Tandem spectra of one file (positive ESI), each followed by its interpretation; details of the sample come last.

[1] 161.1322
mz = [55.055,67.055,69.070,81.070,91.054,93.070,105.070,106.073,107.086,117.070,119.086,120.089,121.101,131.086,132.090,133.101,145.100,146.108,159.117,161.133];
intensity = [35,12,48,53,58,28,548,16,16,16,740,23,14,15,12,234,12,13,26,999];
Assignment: Composition C12H17+; not identified further. Confidence 0.99. Retention 424 s.
Peaks: 161.133: C12H17+ (precursor); 133.101: C10H13+ loss of C2H4; 119.086: C9H11+ loss of C3H6; 105.070: C8H9+ loss of C4H8; 91.054: C7H7+ loss of C5H10; 81.070: C6H9+ loss of C6H8; 69.070: C5H9+ loss of C7H8; 55.055: C4H7+

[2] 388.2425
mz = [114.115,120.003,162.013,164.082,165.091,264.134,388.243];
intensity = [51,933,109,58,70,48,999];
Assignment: No confident match or formula. Retention 408 s.

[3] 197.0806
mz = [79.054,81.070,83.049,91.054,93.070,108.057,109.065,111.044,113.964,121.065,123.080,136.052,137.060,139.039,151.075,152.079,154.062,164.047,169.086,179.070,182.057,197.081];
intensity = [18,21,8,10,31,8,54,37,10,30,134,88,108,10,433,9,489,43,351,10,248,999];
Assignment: Composition C10H13O4+; not identified further. Confidence 1.00. Retention 400 s.
Peaks: 197.081: C10H13O4+ (precursor); 182.057: C9H10O4+•; 169.086: C9H13O3+ loss of CO; 154.062: C8H10O3+•; 151.075: C9H11O2+ loss of CH2O2; 137.060: C8H9O2+ loss of C2H4O2; 136.052: C8H8O2+•; 123.080: C8H11O+ loss of C2H2O3; 121.065: C8H9O+ loss of C2H4O3; 111.044: C6H7O2+ loss of C4H6O2; 109.065: C7H9O+ loss of C3H4O3; 93.070: C7H9+; 81.070: C6H9+

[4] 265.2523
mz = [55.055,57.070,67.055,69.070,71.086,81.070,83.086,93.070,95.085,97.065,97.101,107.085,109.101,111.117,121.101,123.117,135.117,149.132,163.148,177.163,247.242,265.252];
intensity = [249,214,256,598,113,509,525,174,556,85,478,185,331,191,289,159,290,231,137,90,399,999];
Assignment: Composition C18H33O+; not identified further. Likely class: Fatty Acyls. Confidence 1.00. Retention 417 s.
Peaks: 265.252: C18H33O+ (precursor); 247.242: C18H31+ loss of H2O; 177.163: C13H21+ loss of C5H12O; 163.148: C12H19+; 149.132: C11H17+; 135.117: C10H15+; 123.117: C9H15+; 121.101: C9H13+; 111.117: C8H15+; 109.101: C8H13+; 107.085: C8H11+; 97.101: C7H13+; 97.065: C6H9O+; 95.085: C7H11+; 93.070: C7H9+; 83.086: C6H11+; 81.070: C6H9+; 71.086: C5H11+; 69.070: C5H9+; 67.055: C5H7+; 57.070: C4H9+; 55.055: C4H7+

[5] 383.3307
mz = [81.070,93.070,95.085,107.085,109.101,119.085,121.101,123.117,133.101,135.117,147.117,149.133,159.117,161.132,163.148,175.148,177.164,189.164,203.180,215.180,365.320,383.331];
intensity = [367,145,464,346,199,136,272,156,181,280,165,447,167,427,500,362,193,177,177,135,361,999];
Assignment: Likely formula C27H42O ([M+H]+, ion C27H43O+). Likely class: Steroids and steroid derivatives. Confidence 0.81. Retention 423 s.
Peaks: 383.331: C27H43O+ (precursor); 365.320: C27H41+ loss of H2O; 215.180: C16H23+; 203.180: C15H23+; 189.164: C14H21+; 177.164: C13H21+; 175.148: C13H19+; 163.148: C12H19+; 161.132: C12H17+; 159.117: C12H15+; 149.133: C11H17+; 147.117: C11H15+; 135.117: C10H15+; 133.101: C10H13+; 123.117: C9H15+; 121.101: C9H13+; 119.085: C9H11+; 109.101: C8H13+; 107.085: C8H11+; 95.085: C7H11+; 93.070: C7H9+; 81.070: C6H9+

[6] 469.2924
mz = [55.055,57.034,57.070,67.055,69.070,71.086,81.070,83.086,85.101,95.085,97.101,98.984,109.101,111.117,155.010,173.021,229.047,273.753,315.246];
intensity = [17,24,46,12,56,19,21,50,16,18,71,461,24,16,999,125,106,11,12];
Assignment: [M+H]+ of LPG O-16:1, C22H45O8P. Confidence 0.93. Retention 396 s.
Peaks: 229.047: C6H14O7P+; 173.021: C3H10O6P+; 155.010: C3H8O5P+; 98.984: H4O4P+; 97.101: C7H13+; 83.086: C6H11+; 69.070: C5H9+; 57.070: C4H9+

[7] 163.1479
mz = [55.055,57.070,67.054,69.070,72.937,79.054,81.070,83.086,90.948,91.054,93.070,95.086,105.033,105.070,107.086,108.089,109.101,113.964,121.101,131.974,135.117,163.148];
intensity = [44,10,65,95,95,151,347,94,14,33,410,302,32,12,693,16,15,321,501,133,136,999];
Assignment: Composition C12H19+; not identified further. Possibly formed in the source. Confidence 0.99. Retention 418 s.
Peaks: 163.148: C12H19+ (precursor); 135.117: C10H15+ loss of C2H4; 121.101: C9H13+ loss of C3H6; 107.086: C8H11+ loss of C4H8; 95.086: C7H11+ loss of C5H8; 93.070: C7H9+ loss of C5H10; 91.054: C7H7+ loss of C5H12; 83.086: C6H11+ loss of C6H8; 81.070: C6H9+ loss of C6H10; 79.054: C6H7+ loss of C6H12; 69.070: C5H9+ loss of C7H10; 67.054: C5H7+ loss of C7H12; 55.055: C4H7+

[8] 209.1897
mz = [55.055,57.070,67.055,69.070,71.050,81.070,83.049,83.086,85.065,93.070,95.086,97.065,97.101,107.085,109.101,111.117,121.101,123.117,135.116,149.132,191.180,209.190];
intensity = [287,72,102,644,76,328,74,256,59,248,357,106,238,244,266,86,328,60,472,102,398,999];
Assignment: Composition C14H25O+; not identified further. Likely class: Fatty Acyls. Confidence 1.00. Retention 419 s.
Peaks: 209.190: C14H25O+ (precursor); 191.180: C14H23+ loss of H2O; 149.132: C11H17+ loss of C3H8O; 135.116: C10H15+ loss of C4H10O; 123.117: C9H15+ loss of C5H10O; 121.101: C9H13+ loss of C5H12O; 111.117: C8H15+ loss of C6H10O; 109.101: C8H13+; 107.085: C8H11+; 97.101: C7H13+; 97.065: C6H9O+; 95.086: C7H11+; 93.070: C7H9+; 85.065: C5H9O+; 83.086: C6H11+; 83.049: C5H7O+; 81.070: C6H9+; 71.050: C4H7O+; 69.070: C5H9+; 67.055: C5H7+; 57.070: C4H9+; 55.055: C4H7+

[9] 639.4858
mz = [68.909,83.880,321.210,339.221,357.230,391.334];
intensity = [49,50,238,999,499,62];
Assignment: No confident match or formula. Retention 419 s.

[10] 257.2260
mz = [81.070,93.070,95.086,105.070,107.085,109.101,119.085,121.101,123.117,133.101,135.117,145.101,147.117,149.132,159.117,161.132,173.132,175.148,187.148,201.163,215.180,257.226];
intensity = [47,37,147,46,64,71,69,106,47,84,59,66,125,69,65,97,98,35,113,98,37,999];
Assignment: Composition C19H29+; not identified further. Confidence 1.00. Retention 424 s.
Peaks: 257.226: C19H29+ (precursor); 215.180: C16H23+ loss of C3H6; 201.163: C15H21+ loss of C4H8; 187.148: C14H19+ loss of C5H10; 175.148: C13H19+ loss of C6H10; 173.132: C13H17+ loss of C6H12; 161.132: C12H17+ loss of C7H12; 159.117: C12H15+ loss of C7H14; 149.132: C11H17+; 147.117: C11H15+; 145.101: C11H13+; 135.117: C10H15+; 133.101: C10H13+; 123.117: C9H15+; 121.101: C9H13+; 119.085: C9H11+; 109.101: C8H13+; 107.085: C8H11+; 105.070: C8H9+; 95.086: C7H11+; 93.070: C7H9+; 81.070: C6H9+

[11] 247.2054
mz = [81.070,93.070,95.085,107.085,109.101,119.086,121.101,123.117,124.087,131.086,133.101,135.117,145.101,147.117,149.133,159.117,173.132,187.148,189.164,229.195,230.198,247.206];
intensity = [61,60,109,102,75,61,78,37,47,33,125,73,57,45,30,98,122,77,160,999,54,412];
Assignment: Composition C17H27O+; not identified further. Confidence 1.00. Retention 423 s.
Peaks: 247.206: C17H27O+ (precursor); 229.195: C17H25+ loss of H2O; 189.164: C14H21+ loss of C3H6O; 187.148: C14H19+ loss of C3H8O; 173.132: C13H17+ loss of C4H10O; 159.117: C12H15+ loss of C5H12O; 147.117: C11H15+; 145.101: C11H13+; 135.117: C10H15+; 133.101: C10H13+; 121.101: C9H13+; 119.086: C9H11+; 109.101: C8H13+; 107.085: C8H11+; 95.085: C7H11+; 93.070: C7H9+; 81.070: C6H9+
Ranked candidates for C17H26O [M+H]+: 0.13 CC(=O)CC1(C)C2CC3(CC=C2C)C(C)CCC13; 0.03 CCC=CCC=CCC=CCC=CCCC(C)=O (in silico); 0.84 none of these

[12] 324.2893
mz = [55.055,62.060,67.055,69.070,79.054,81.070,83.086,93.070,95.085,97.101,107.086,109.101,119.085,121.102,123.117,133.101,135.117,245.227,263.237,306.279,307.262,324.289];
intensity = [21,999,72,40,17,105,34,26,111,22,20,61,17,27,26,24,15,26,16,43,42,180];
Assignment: [M+H]+ of NAE 18:2, C20H37NO2. Confidence 0.99. Retention 416 s.
Peaks: 324.289: C20H38NO2+ (precursor); 306.279: C20H36NO+ loss of H2O; 109.101: C8H13+; 95.085: C7H11+; 81.070: C6H9+; 69.070: C5H9+; 67.055: C5H7+; 62.060: C2H8NO+

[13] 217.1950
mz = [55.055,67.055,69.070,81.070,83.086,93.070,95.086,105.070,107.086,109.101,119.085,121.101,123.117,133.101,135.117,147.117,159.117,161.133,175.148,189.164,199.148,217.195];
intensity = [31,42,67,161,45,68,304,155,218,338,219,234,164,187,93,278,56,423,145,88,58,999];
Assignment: Composition C16H25+; not identified further. Confidence 1.00. Retention 423 s.
Peaks: 217.195: C16H25+ (precursor); 189.164: C14H21+ loss of C2H4; 175.148: C13H19+ loss of C3H6; 161.133: C12H17+ loss of C4H8; 159.117: C12H15+ loss of C4H10; 147.117: C11H15+ loss of C5H10; 135.117: C10H15+ loss of C6H10; 133.101: C10H13+ loss of C6H12; 123.117: C9H15+ loss of C7H10; 121.101: C9H13+ loss of C7H12; 119.085: C9H11+ loss of C7H14; 109.101: C8H13+; 107.086: C8H11+; 105.070: C8H9+; 95.086: C7H11+; 93.070: C7H9+; 83.086: C6H11+; 81.070: C6H9+; 69.070: C5H9+; 67.055: C5H7+; 55.055: C4H7+

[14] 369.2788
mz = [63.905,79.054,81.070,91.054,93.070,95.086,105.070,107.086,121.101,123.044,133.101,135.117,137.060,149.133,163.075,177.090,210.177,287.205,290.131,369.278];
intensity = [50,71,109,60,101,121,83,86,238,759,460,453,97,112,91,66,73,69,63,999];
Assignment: Composition C25H37O2+; not identified further. Confidence 0.97. Retention 409 s.
Peaks: 369.278: C25H37O2+ (precursor); 163.075: C10H11O2+; 149.133: C11H17+; 137.060: C8H9O2+; 135.117: C10H15+; 133.101: C10H13+; 123.044: C7H7O2+; 121.101: C9H13+; 107.086: C8H11+; 105.070: C8H9+; 95.086: C7H11+; 93.070: C7H9+; 91.054: C7H7+; 81.070: C6H9+; 79.054: C6H7+

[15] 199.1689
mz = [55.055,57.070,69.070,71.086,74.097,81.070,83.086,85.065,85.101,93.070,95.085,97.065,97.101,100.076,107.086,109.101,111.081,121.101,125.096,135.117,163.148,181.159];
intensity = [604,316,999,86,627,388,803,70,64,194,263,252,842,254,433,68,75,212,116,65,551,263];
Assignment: Composition C12H23O2+; not identified further. Confidence 1.00. Retention 418 s.
Peaks: 181.159: C12H21O+ loss of H2O; 163.148: C12H19+ loss of 2 H2O; 135.117: C10H15+ loss of C2H8O2; 125.096: C8H13O+ loss of C4H10O; 121.101: C9H13+ loss of C3H10O2; 111.081: C7H11O+ loss of C5H12O; 109.101: C8H13+ loss of C4H10O2; 107.086: C8H11+ loss of C4H12O2; 97.101: C7H13+; 97.065: C6H9O+; 95.085: C7H11+; 93.070: C7H9+; 85.101: C6H13+; 85.065: C5H9O+; 83.086: C6H11+; 81.070: C6H9+; 71.086: C5H11+; 69.070: C5H9+; 57.070: C4H9+; 55.055: C4H7+
Ranked candidates: 0.30 5-Dodecanolide, CCCCCCCC1CCCC(=O)O1 as [M+H]+; 0.03 3-hydroxylauric acid, CCCCCCCCCC(O)CC(=O)O as [M+H-H2O]+; 0.67 none of these

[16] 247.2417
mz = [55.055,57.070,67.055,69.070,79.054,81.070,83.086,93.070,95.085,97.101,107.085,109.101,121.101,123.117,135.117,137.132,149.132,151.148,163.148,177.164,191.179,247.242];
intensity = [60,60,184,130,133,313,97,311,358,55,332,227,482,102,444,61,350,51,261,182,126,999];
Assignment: Composition C18H31+; not identified further. Confidence 1.00. Retention 417 s.
Peaks: 247.242: C18H31+ (precursor); 191.179: C14H23+ loss of C4H8; 177.164: C13H21+ loss of C5H10; 163.148: C12H19+ loss of C6H12; 151.148: C11H19+ loss of C7H12; 149.132: C11H17+ loss of C7H14; 137.132: C10H17+; 135.117: C10H15+; 123.117: C9H15+; 121.101: C9H13+; 109.101: C8H13+; 107.085: C8H11+; 97.101: C7H13+; 95.085: C7H11+; 93.070: C7H9+; 83.086: C6H11+; 81.070: C6H9+; 79.054: C6H7+; 69.070: C5H9+; 67.055: C5H7+; 57.070: C4H9+; 55.055: C4H7+

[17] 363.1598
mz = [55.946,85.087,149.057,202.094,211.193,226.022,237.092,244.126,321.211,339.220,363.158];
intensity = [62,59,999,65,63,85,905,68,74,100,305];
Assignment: No annotation. Retention 417 s.

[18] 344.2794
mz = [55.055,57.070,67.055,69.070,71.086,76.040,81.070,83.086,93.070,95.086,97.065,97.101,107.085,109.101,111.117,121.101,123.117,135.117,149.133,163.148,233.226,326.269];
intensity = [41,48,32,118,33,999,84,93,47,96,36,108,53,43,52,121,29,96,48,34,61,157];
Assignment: Composition C19H38NO4+; not identified further. Confidence 1.00. Retention 406 s.
Peaks: 326.269: C19H36NO3+ loss of H2O; 233.226: C17H29+; 149.133: C11H17+; 135.117: C10H15+; 121.101: C9H13+; 111.117: C8H15+; 109.101: C8H13+; 107.085: C8H11+; 97.101: C7H13+; 95.086: C7H11+; 93.070: C7H9+; 83.086: C6H11+; 81.070: C6H9+; 76.040: C2H6NO2+; 69.070: C5H9+; 57.070: C4H9+; 55.055: C4H7+

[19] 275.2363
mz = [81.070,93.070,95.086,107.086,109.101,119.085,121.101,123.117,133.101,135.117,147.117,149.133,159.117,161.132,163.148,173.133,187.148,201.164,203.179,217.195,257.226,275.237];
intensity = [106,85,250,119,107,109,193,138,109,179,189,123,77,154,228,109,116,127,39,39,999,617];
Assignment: Composition C19H31O+; not identified further. Confidence 1.00. Retention 426 s.
Peaks: 275.237: C19H31O+ (precursor); 257.226: C19H29+ loss of H2O; 201.164: C15H21+ loss of C4H10O; 187.148: C14H19+ loss of C5H12O; 173.133: C13H17+; 163.148: C12H19+; 161.132: C12H17+; 159.117: C12H15+; 149.133: C11H17+; 147.117: C11H15+; 135.117: C10H15+; 133.101: C10H13+; 123.117: C9H15+; 121.101: C9H13+; 119.085: C9H11+; 109.101: C8H13+; 107.086: C8H11+; 95.086: C7H11+; 93.070: C7H9+; 81.070: C6H9+

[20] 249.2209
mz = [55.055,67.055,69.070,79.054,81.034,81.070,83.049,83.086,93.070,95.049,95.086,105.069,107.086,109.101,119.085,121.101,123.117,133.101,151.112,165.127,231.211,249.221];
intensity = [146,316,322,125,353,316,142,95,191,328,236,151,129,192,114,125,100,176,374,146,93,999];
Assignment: Composition C17H29O+; not identified further. Confidence 1.00. Retention 395 s.
Peaks: 249.221: C17H29O+ (precursor); 231.211: C17H27+ loss of H2O; 165.127: C11H17O+ loss of C6H12; 151.112: C10H15O+ loss of C7H14; 133.101: C10H13+; 123.117: C9H15+; 121.101: C9H13+; 119.085: C9H11+; 109.101: C8H13+; 107.086: C8H11+; 105.069: C8H9+; 95.086: C7H11+; 95.049: C6H7O+; 93.070: C7H9+; 83.086: C6H11+; 83.049: C5H7O+; 81.070: C6H9+; 81.034: C5H5O+; 79.054: C6H7+; 69.070: C5H9+; 67.055: C5H7+; 55.055: C4H7+

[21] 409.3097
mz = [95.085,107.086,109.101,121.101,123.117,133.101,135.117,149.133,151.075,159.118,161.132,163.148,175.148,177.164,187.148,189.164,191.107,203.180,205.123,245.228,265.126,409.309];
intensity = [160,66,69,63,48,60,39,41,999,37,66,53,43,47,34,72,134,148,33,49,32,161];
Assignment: Composition C28H41O2+; not identified further. Confidence 1.00. Retention 415 s.
Peaks: 409.309: C28H41O2+ (precursor); 203.180: C15H23+; 191.107: C12H15O2+; 189.164: C14H21+; 177.164: C13H21+; 175.148: C13H19+; 163.148: C12H19+; 161.132: C12H17+; 151.075: C9H11O2+; 149.133: C11H17+; 133.101: C10H13+; 123.117: C9H15+; 121.101: C9H13+; 109.101: C8H13+; 107.086: C8H11+; 95.085: C7H11+

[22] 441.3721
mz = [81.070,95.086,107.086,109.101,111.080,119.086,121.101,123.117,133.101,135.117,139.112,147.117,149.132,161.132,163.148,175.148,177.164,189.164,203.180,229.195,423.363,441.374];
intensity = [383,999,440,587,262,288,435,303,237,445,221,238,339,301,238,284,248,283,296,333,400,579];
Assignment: Likely formula C30H48O2 ([M+H]+, ion C30H49O2+). Likely class: Prenol lipids. Confidence 0.82. Retention 428 s.
Peaks: 441.374: C30H49O2+ (precursor); 423.363: C30H47O+ loss of H2O; 229.195: C17H25+; 203.180: C15H23+; 189.164: C14H21+; 177.164: C13H21+; 175.148: C13H19+; 163.148: C12H19+; 161.132: C12H17+; 149.132: C11H17+; 147.117: C11H15+; 139.112: C9H15O+; 135.117: C10H15+; 133.101: C10H13+; 123.117: C9H15+; 121.101: C9H13+; 119.086: C9H11+; 111.080: C7H11O+; 109.101: C8H13+; 107.086: C8H11+; 95.086: C7H11+; 81.070: C6H9+
Ranked candidates: 0.21 Soyaspongenol C, CC1(C)C=CC2(C)CCC3(C)C(=CCC4C5(C)CCC(O)C(C)(CO)C5CCC43C)C2C1 as [M+H]+; 0.08 soyasapogenol B, CC1(C)CC(O)C2(C)CCC3(C)C(=CCC4C5(C)CCC(O)C(C)(CO)C5CCC43C)C2C1 as [M+H-H2O]+; 0.03 CC1C(=O)CCC2C1(C)CCC1C2(C)CCC2(C)C3CC(C)(CO)CCC3(CO)CCC12C as [M+H-H2O]+; 0.68 none of these

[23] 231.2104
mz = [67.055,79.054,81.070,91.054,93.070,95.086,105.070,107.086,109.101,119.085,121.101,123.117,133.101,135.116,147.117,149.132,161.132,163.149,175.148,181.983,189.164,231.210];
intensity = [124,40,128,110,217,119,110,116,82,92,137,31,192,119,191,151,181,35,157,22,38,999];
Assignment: Composition C17H27+; not identified further. Confidence 1.00. Retention 396 s.
Peaks: 231.210: C17H27+ (precursor); 189.164: C14H21+ loss of C3H6; 175.148: C13H19+ loss of C4H8; 163.149: C12H19+ loss of C5H8; 161.132: C12H17+ loss of C5H10; 149.132: C11H17+ loss of C6H10; 147.117: C11H15+ loss of C6H12; 135.116: C10H15+ loss of C7H12; 133.101: C10H13+ loss of C7H14; 123.117: C9H15+; 121.101: C9H13+; 119.085: C9H11+; 109.101: C8H13+; 107.086: C8H11+; 105.070: C8H9+; 95.086: C7H11+; 93.070: C7H9+; 91.054: C7H7+; 81.070: C6H9+; 79.054: C6H7+; 67.055: C5H7+

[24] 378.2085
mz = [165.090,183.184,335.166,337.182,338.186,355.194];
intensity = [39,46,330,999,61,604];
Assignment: Unassigned. Retention 419 s.

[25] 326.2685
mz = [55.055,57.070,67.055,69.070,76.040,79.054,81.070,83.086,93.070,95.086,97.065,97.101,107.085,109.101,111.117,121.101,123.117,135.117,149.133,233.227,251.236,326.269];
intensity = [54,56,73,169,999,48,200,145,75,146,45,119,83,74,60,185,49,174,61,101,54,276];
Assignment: Composition C19H36NO3+; not identified further. Likely class: Carboxylic acids and derivatives. Confidence 1.00. Retention 408 s.
Peaks: 326.269: C19H36NO3+ (precursor); 251.236: C17H31O+ loss of C2H5NO2; 233.227: C17H29+ loss of C2H7NO3; 149.133: C11H17+; 135.117: C10H15+; 123.117: C9H15+; 121.101: C9H13+; 111.117: C8H15+; 109.101: C8H13+; 107.085: C8H11+; 97.101: C7H13+; 97.065: C6H9O+; 95.086: C7H11+; 93.070: C7H9+; 83.086: C6H11+; 81.070: C6H9+; 79.054: C6H7+; 76.040: C2H6NO2+; 69.070: C5H9+; 67.055: C5H7+; 57.070: C4H9+; 55.055: C4H7+

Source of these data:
Organism or sample type: Mus musculus
Acquired on: Q Exactive
Preparation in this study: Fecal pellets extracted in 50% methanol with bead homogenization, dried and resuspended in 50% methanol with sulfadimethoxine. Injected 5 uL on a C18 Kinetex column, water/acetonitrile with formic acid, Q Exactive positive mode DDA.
Sample: material: feces; method: C18 reverse phase, positive mode, Q Exactive; strain: C57BL/6N; time: day 62; setting: normal light:dark cycle; social defeat: SD; latitude and longitude as deposited: 40.10 N, 107.25 W; treatment: vehicle (borate-buffered saline)
Study: ONR Primary - Stool
Repository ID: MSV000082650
